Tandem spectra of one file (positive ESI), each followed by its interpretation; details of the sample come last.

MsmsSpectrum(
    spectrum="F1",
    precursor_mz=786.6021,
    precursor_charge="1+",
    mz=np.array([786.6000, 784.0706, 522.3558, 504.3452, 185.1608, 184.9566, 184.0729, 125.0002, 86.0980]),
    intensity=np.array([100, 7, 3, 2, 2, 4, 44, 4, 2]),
    ann=["precursor", "", "C26H53NO7P+", "", "", "", "C5H15NO4P+", "C2H6O4P+", ""]
)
Fragments are those of a phosphatidylcholine. Mass fits PC 36:2, C44H84NO8P, as [M+H]+. RT 407 s.

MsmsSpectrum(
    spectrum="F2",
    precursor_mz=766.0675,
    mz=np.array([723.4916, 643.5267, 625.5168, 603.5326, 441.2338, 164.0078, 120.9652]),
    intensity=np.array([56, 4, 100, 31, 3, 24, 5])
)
Unknown. RT 416 s.

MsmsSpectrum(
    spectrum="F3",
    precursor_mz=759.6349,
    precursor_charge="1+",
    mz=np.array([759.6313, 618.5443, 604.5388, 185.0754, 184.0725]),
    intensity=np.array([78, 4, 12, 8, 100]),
    ann=["precursor", "", "C35H75NO4P+", "", "C5H15NO4P+"]
)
Level 3: SM 38:1;O2 | C43H87N2O6P | [M+H]+. RT 422 s.

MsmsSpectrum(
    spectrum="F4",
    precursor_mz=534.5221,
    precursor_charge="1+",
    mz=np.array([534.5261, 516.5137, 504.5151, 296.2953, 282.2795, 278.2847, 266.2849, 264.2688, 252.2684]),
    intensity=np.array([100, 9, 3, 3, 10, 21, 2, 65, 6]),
    ann=["precursor", "C35H66NO+", "C34H66NO+", "C19H38NO+", "C18H36NO+", "C19H36N+", "", "C18H34N+", "C17H34N+"]
)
The ion is C35H68NO2+. Class: Sphingolipids. Confidence 1.00. RT 424 s.

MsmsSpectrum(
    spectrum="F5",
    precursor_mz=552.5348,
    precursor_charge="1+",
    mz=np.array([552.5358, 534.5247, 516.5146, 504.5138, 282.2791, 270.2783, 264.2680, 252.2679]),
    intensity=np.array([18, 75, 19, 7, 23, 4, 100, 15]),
    ann=["precursor", "C35H68NO2+", "C35H66NO+", "C34H66NO+", "C18H36NO+", "", "C18H34N+", "C17H34N+"]
)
Level 3: Cer 18:1;O2/17:0 | C35H69NO3 | [M+H]+. RT 427 s.

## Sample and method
Sample origin: Homo sapiens
This injection: dose: 200 uM; time: 24 h; method: QTOF positive mode; genotype: empty vector; strain: Huh7 Lok cell line; treatment: oleic acid; material: cells; medium: delipidated serum DMEM
Data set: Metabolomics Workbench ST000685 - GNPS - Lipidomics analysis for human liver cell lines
